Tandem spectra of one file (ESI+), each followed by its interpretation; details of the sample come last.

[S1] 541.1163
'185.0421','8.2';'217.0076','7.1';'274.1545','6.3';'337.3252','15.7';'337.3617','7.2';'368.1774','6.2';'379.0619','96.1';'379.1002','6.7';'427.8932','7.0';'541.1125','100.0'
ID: No annotation. Eluted at 2.8 min.

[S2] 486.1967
'97.0291','5.0' "C5H5O2+";'109.0286','36.3' "C6H5O2+";'127.0388','13.9';'145.0492','11.2';'178.0855','15.8' "C10H12NO2+";'187.0598','7.2' "C8H11O5+";'205.0703','21.4' "C8H13O6+";'224.0913','100.0' "C11H14NO4+";'468.1864','20.2' "C22H30NO10+";'486.1933','7.7' "C22H32NO11+ precursor"
ID: Best ion formula, uncertain: C22H32NO11+. Eluted at 2.8 min.

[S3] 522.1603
'137.0232','52.1' "C7H5O3+";'155.0334','7.5' "C7H7O4+";'178.0863','28.4' "C10H12NO2+";'224.0913','100.0' "C11H14NO4+";'281.0644','8.2' "C13H13O7+";'337.3292','6.9';'337.3677','9.4';'427.9332','4.6';'522.1616','10.6' "C24H28NO12+ precursor"
ID: Likely formula C24H27NO12 ([M+H]+, ion C24H28NO12+). Eluted at 3.0 min.

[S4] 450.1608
'85.0288','76.6' "C4H5O2+";'89.0237','82.9' "C3H5O3+";'97.0289','27.7' "C5H5O2+";'109.0285','26.2' "C6H5O2+";'127.0390','95.8';'135.0287','41.4' "C4H7O5+";'145.0493','100.0';'179.0697','22.5' "C10H11O3+";'261.0603','28.1' "C10H13O8+";'263.0904','30.6'
ID: Likely formula C18H24O12 ([M+NH4]+, ion C18H28NO12+). Eluted at 3.3 min.
Candidates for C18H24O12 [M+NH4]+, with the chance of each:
12% O=C(O)CC(O)C(=O)OCC1OC(OCCc2ccc(O)c(O)c2)C(O)C(O)C1O (in silico)
88% not listed

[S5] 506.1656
'121.0284','49.7' "C7H5O2+";'139.0387','7.1' "C7H7O3+";'178.0859','31.5' "C10H12NO2+";'224.0914','100.0' "C11H14NO4+";'265.0703','11.5' "C13H13O6+"
ID: Best ion formula, uncertain: C24H28NO11+. Another ion of the same compound would help confirm this. Eluted at 3.4 min.

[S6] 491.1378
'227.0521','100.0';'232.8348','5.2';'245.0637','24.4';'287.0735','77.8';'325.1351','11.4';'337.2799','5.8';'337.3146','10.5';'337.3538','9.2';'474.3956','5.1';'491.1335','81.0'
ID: No confident match or formula. Eluted at 3.5 min.

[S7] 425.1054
'177.0523','5.6' "C8H10NaO3+";'227.0520','5.0' "C8H12NaO6+";'271.0422','5.2' "C9H12NaO8+";'339.1040','11.3' "C14H20NaO8+";'381.1150','70.5' "C16H22NaO9+";'425.1044','100.0' "C17H22NaO11+ precursor"
ID: Likely formula C17H22O11 ([M+Na]+, ion C17H22NaO11+). Eluted at 3.6 min.
Candidates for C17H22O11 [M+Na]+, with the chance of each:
11% O=C(O)CC(=O)OCC1OC(Oc2ccc(CCO)cc2O)C(O)C(O)C1O (in silico)
3% O=C(O)CC(=O)OCC1OC(Oc2cc(CCO)ccc2O)C(O)C(O)C1O (in silico)
86% not listed

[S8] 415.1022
'57.0341','4.9' "C3H5O+";'103.0392','7.2' "C4H7O3+";'187.0387','6.2' "C11H7O3+";'223.0753','6.4' "C15H11O2+";'251.0697','34.9' "C16H11O3+";'269.0804','63.2' "C16H13O4+";'295.0597','100.0' "C17H11O5+";'313.0705','23.4' "C17H13O6+";'341.0640','9.8' "C18H13O7+";'415.1013','52.1' "C21H19O9+ precursor"
ID: Composition C21H19O9+; not identified further. Eluted at 3.7 min.

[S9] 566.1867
'178.0860','29.5' "C10H12NO2+";'181.0493','100.0' "C9H9O4+";'199.0598','4.2' "C9H11O5+";'224.0914','92.7' "C11H14NO4+";'325.0913','11.8' "C15H17O8+";'343.1013','5.0' "C15H19O9+";'566.1851','9.5' "C26H32NO13+ precursor"
ID: Composition C26H32NO13+; not identified further. Eluted at 3.8 min.

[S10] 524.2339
'85.0288','29.3' "C4H5O2+";'97.0289','6.2' "C5H5O2+";'127.0390','11.8';'145.0494','29.9';'163.0604','7.4' "C6H11O5+";'165.0909','100.0' "C10H13O2+";'183.1014','44.9' "C10H15O3+"
ID: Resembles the [M+NH4]+ spectrum of jasminoside R (CC1=C(C(=O)OC2OC(COC3OC(CO)C(O)C(O)C3O)C(O)C(O)C2O)C(C)(C)CC=C1, m/z 508.2389); the precursor differs by +O. Ion C22H38NO13+, neutral C22H34O13. The formula is firmer than the structure. Eluted at 3.8 min.

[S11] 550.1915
'151.0388','61.5' "C8H7O3+";'151.0747','4.3' "C9H11O2+";'169.0494','7.1' "C8H9O4+";'192.1015','26.5' "C11H14NO2+";'238.1069','100.0' "C12H16NO4+";'295.0808','10.0' "C14H15O7+"
ID: Composition C26H32NO12+; not identified further. Eluted at 3.9 min.

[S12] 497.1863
'85.0288','37.6' "C4H5O2+";'89.0236','36.6' "C3H5O3+";'97.0287','16.3' "C5H5O2+";'109.0285','14.4' "C6H5O2+";'127.0389','39.7';'137.0959','14.6' "C9H13O+";'145.0493','36.0';'183.1013','79.3' "C10H15O3+";'201.1118','100.0' "C10H17O4+";'219.1225','12.4' "C10H19O5+"
ID: Composition C20H33O14+; not identified further. Eluted at 3.9 min.

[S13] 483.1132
'85.0287','4.2' "C4H5O2+";'111.0443','12.4' "C6H7O2+";'137.0231','93.9' "C7H5O3+";'139.0387','23.9' "C7H7O3+";'155.0336','100.0' "C7H7O4+";'167.0336','61.7' "C8H7O4+"
ID: Composition C21H23O13+; not identified further. Eluted at 3.9 min.

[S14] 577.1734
'215.0159','8.7' "C6H8NaO7+";'241.1039','4.1' "C10H18NaO5+";'341.0486','5.7' "C12H14NaO10+";'359.0580','11.1' "C12H16NaO11+";'403.1569','15.4' "C16H28NaO10+";'487.1787','14.6';'515.1755','2.1' "C21H32NaO13+";'517.1521','1.9' "C20H30NaO14+";'559.1613','3.0' "C22H32NaO15+";'577.1732','100.0' "C22H34NaO16+ precursor"
ID: Composition C22H34NaO16+; not identified further. Another ion of the same compound would help confirm this. Eluted at 3.9 min.

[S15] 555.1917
'85.0288','62.5' "C4H5O2+";'97.0287','44.8' "C5H5O2+";'127.0390','63.9';'129.0182','89.8' "C5H5O4+";'145.0494','78.0';'147.0286','68.1' "C5H7O5+";'157.0130','28.0' "C6H5O5+";'175.0236','32.3' "C6H7O6+";'183.1014','90.7' "C10H15O3+";'201.1118','100.0' "C10H17O4+"
ID: Composition C22H35O16+; not identified further. Eluted at 3.9 min.

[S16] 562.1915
'145.0282','4.4' "C9H5O2+";'163.0388','9.4' "C9H7O3+";'177.0544','100.0' "C10H9O3+";'178.0860','18.1' "C10H12NO2+";'224.0914','57.3' "C11H14NO4+";'238.1069','10.6' "C12H16NO4+";'321.0962','7.9' "C16H17O7+";'339.1066','4.4' "C16H19O8+"
ID: Likely formula C27H31NO12 ([M+H]+, ion C27H32NO12+). Eluted at 3.9 min.

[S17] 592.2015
'175.0392','8.6' "C10H7O3+";'178.0859','15.6' "C10H12NO2+";'207.0649','100.0' "C11H11O4+";'224.0914','54.4' "C11H14NO4+";'351.1059','7.3' "C17H19O8+";'369.1162','4.8' "C17H21O9+"
ID: Likely formula C28H33NO13 ([M+H]+, ion C28H34NO13+). Class: Organooxygen compounds. Eluted at 4.0 min.

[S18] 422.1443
'81.0339','12.2' "C5H5O+";'106.0290','66.4' "C6H4NO+";'109.0286','18.1' "C6H5O2+";'124.0393','100.0' "C6H6NO2+";'127.0391','21.1';'137.0598','19.8' "C8H9O2+";'250.0708','96.9' "C12H12NO5+";'268.0813','96.2' "C12H14NO6+";'381.1494','10.4';'422.1432','91.5' "C20H24NO9+ precursor"
ID: Composition C20H24NO9+; not identified further. Class: Organooxygen compounds. Eluted at 4.0 min.

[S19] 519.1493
'279.0652','24.3' "C17H11O4+";'293.0808','23.7' "C18H13O4+";'298.0827','22.4' "C17H14O5+•";'299.0908','26.9' "C17H15O5+";'301.1067','52.7' "C17H17O5+";'311.0909','54.4' "C18H15O5+";'329.1015','100.0' "C18H17O6+";'339.0861','63.7' "C19H15O6+";'357.0575','18.1';'357.0980','60.2' "C19H17O7+"
ID: Composition C25H27O12+; not identified further. Eluted at 4.0 min.

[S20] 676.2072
'125.0598','5.2' "C7H9O2+";'139.0388','4.3' "C7H7O3+";'151.0388','96.4' "C8H7O3+";'167.0337','29.6' "C8H7O4+";'169.0493','100.0' "C8H9O4+";'313.0913','4.9' "C14H17O8+"
ID: Likely formula C28H34O18 ([M+NH4]+, ion C28H38NO18+). Eluted at 4.1 min.

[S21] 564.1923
'85.0289','29.7' "C4H5O2+";'105.0184','20.2' "C3H5O4+";'109.0286','56.6' "C6H5O2+";'127.0390','100.0';'145.0494','36.2';'159.0284','15.5' "C6H7O5+";'213.0390','30.9' "C9H9O6+";'231.0496','59.0' "C9H11O7+";'249.0599','15.7' "C9H13O8+";'393.1024','18.3' "C15H21O12+"
ID: Likely formula C23H30O15 ([M+NH4]+, ion C23H34NO15+). Eluted at 4.1 min.

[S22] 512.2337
'69.0341','13.2' "C4H5O+";'85.0288','22.0' "C4H5O2+";'87.0445','16.2' "C4H7O2+";'97.0287','29.5' "C5H5O2+";'115.0391','42.2' "C5H7O3+";'133.0494','31.2' "C5H9O4+";'137.0963','10.1' "C9H13O+";'145.0494','18.9';'183.1014','59.0' "C10H15O3+";'201.1119','100.0' "C10H17O4+"
ID: Likely formula C21H34O13 ([M+NH4]+, ion C21H38NO13+). Eluted at 4.2 min.

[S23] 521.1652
'167.0700','5.1' "C9H11O3+";'263.0699','7.9' "C17H11O3+";'281.0806','16.2' "C17H13O4+";'309.0750','7.5' "C18H13O5+";'313.1064','40.9' "C18H17O5+";'323.0909','33.3' "C19H15O5+";'326.0769','4.5';'331.1171','22.7' "C18H19O6+";'341.1014','100.0' "C19H17O6+";'359.1123','30.9' "C19H19O7+"
ID: Composition C25H29O12+; not identified further. Eluted at 4.2 min.

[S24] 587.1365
'73.0287','3.7' "C3H5O2+";'176.0704','6.5';'335.0531','10.8';'365.0642','6.6';'419.0733','9.4' "C21H16NaO8+";'437.0833','69.2' "C21H18NaO9+";'455.0937','83.0' "C21H20NaO10+";'467.0970','10.4' "C24H19O10+";'569.1257','5.2' "C26H26NaO13+";'587.1370','100.0' "C26H28NaO14+ precursor"
ID: Formula C26H28O14, ion [M+Na]+. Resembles Isovitexin 2''-O-arabinoside (c12cc(O)c(C3OC(CO)C(O)C(O)C3OC3OCC(O)C(O)C3O)c(O)c1c(=O)cc(-c1ccc(O)cc1)o2) but not peak for peak; possibly an isomer. Belongs to Phenylpropanoids and polyketides / Flavonoids. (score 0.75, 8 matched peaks). Eluted at 4.3 min.

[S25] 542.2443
'85.0289','27.4' "C4H5O2+";'103.0392','32.4' "C4H7O3+";'127.0390','55.3';'137.0960','10.9' "C9H13O+";'145.0494','58.9';'163.0599','48.9' "C6H11O5+";'183.1014','52.5' "C10H15O3+";'201.1119','100.0' "C10H17O4+";'219.1224','22.7' "C10H19O5+";'307.1020','12.5' "C12H19O9+"
ID: Likely formula C22H36O14 ([M+NH4]+, ion C22H40NO14+). Eluted at 4.3 min.

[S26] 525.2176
'85.0289','50.0' "C4H5O2+";'103.0393','53.7' "C4H7O3+";'123.0805','13.9' "C8H11O+";'127.0390','82.2';'137.0960','19.9' "C9H13O+";'145.0494','71.7';'163.0599','40.0' "C6H11O5+";'183.1014','100.0' "C10H15O3+";'201.1119','99.5' "C10H17O4+";'219.1228','12.8' "C10H19O5+"
ID: Composition C22H37O14+; not identified further. Eluted at 4.3 min.

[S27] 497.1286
'125.0597','5.5' "C7H9O2+";'151.0388','100.0' "C8H7O3+";'167.0337','12.5' "C8H7O4+";'169.0493','48.6' "C8H9O4+"
ID: Likely formula C22H24O13 ([M+H]+, ion C22H25O13+). Class: Tannins. Eluted at 4.3 min.

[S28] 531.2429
'85.0288','15.8' "C4H5O2+";'95.0857','29.2' "C7H11+";'103.0392','18.6' "C4H7O3+";'113.0599','14.0' "C6H9O2+";'123.0804','19.7' "C8H11O+";'127.0390','35.7';'145.0496','22.0';'149.0959','34.2' "C10H13O+";'189.1267','24.1' "C13H17O+";'207.1377','100.0' "C13H19O2+"
ID: Composition C25H39O12+; not identified further. Eluted at 4.4 min.

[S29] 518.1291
'151.0388','65.2' "C8H7O3+";'169.0490','5.6' "C8H9O4+";'206.0445','100.0' "C10H8NO4+";'295.0810','12.5' "C14H15O7+"
ID: Likely formula C24H23NO12 ([M+H]+, ion C24H24NO12+). Class: Tannins. Eluted at 4.4 min.

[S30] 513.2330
'85.0288','11.1' "C4H5O2+";'103.0392','13.9' "C4H7O3+";'109.0286','11.3' "C6H5O2+";'127.0390','22.6';'145.0493','17.4';'149.0960','40.8' "C10H13O+";'189.1272','42.5' "C13H17O+";'191.1423','6.0' "C13H19O+";'207.1378','100.0' "C13H19O2+";'323.0907','6.2'
ID: Composition C25H37O11+; not identified further. Eluted at 4.4 min.

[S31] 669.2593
'85.0288','21.5' "C4H5O2+";'97.0287','13.6' "C5H5O2+";'103.0393','18.3' "C4H7O3+";'109.0286','18.2' "C6H5O2+";'127.0390','100.0';'145.0493','47.7';'183.1013','11.8' "C10H15O3+";'201.1116','14.8' "C10H17O4+";'271.0806','20.7' "C12H15O7+";'361.0920','12.7' "C18H17O8+"
ID: C28H45O18+ fits the precursor and fragments; [M+H]+ of C28H44O18. Structure not assigned. Eluted at 4.4 min.

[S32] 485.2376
'107.0856','12.7' "C8H11+";'133.1010','100.0' "C10H13+";'137.0961','38.3' "C9H13O+";'149.1323','10.6' "C11H17+";'173.1323','6.4' "C13H17+";'191.1428','98.2' "C13H19O+"
ID: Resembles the [M+H]+ spectrum of Eriojaposide A (CC1=CC(=O)CC(C)(C)C1C=CC(C)OC1OC(COC2OCC(O)C(O)C2O)C(O)C(O)C1O, m/z 503.2487); the precursor differs by -H2O. Ion formula C24H37O10+. Suggests water lost: an anhydro form, or an in-source dehydration ion of the same compound. The link is tentative. Eluted at 4.5 min.

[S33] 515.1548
'81.0341','5.2' "C5H5O+";'97.0288','5.7' "C5H5O2+";'109.0286','100.0' "C6H5O2+";'127.0390','13.5';'137.0594','6.5' "C8H9O2+";'151.0388','4.7' "C8H7O3+";'177.0536','4.7' "C10H9O3+";'243.0480','16.8';'272.1040','12.0' "C16H16O4+•";'273.1119','4.1' "C16H17O4+"
ID: The ion is best explained as C26H27O11+. Eluted at 4.6 min.

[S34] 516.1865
'131.0491','65.1' "C9H7O+";'178.0860','33.3' "C10H12NO2+";'224.0914','100.0' "C11H14NO4+";'275.0916','8.2' "C15H15O5+"
ID: Composition C26H30NO10+; not identified further. Eluted at 4.6 min.

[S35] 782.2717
'99.0443','7.7' "C5H7O2+";'109.0286','19.4' "C6H5O2+";'127.0390','42.6';'145.0493','4.1';'177.0545','100.0' "C10H9O3+";'187.0594','6.2' "C8H11O5+";'195.0650','4.2' "C10H11O4+";'321.0970','8.5' "C16H17O7+";'339.1070','81.5' "C16H19O8+"
ID: Likely formula C32H44O21 ([M+NH4]+, ion C32H48NO21+). Class: Cinnamic acids and derivatives. Eluted at 4.7 min.

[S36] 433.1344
'69.0341','8.8' "C4H5O+";'81.0339','18.9' "C5H5O+";'85.0288','14.6' "C4H5O2+";'97.0288','6.5' "C5H5O2+";'99.0442','13.3' "C5H7O2+";'109.0286','32.7' "C6H5O2+";'127.0390','100.0';'145.0492','8.1';'187.0599','25.0' "C8H11O5+";'271.0810','4.4' "C12H15O7+"
ID: Composition C18H25O12+; not identified further. Class: Saccharolipids. Eluted at 4.7 min.

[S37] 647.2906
'103.0393','7.2' "C4H7O3+";'127.0390','10.9';'133.1010','94.0' "C10H13+";'137.0960','32.3' "C9H13O+";'145.0491','10.9';'149.1322','10.0' "C11H17+";'163.0599','10.2' "C6H11O5+";'173.1321','5.1' "C13H17+";'191.1427','100.0' "C13H19O+";'209.1533','30.0' "C13H21O2+"
ID: Composition C30H47O15+; not identified further. Eluted at 4.8 min.
Candidates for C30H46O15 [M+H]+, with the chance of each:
15% CC1=CC(=O)CC(C)(C)C1C=CC(C)OC1OC(COC(=O)CC(C)(O)CC(=O)O)C(O)C(O)C1OC1OCC(O)(CO)C1O (in silico)
85% not listed

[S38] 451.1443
'69.0340','7.8' "C4H5O+";'85.0288','32.7' "C4H5O2+";'97.0287','16.9' "C5H5O2+";'99.0443','9.1' "C5H7O2+";'103.0392','24.9' "C4H7O3+";'109.0285','17.1' "C6H5O2+";'127.0389','100.0';'145.0493','40.3';'187.0602','11.1' "C8H11O5+";'271.0810','12.1' "C12H15O7+"
ID: Composition C18H27O13+; not identified further. Eluted at 4.8 min.

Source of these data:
Source: Aechmea nudicaulis
Mass spectrometer: Orbitrap Fusion
This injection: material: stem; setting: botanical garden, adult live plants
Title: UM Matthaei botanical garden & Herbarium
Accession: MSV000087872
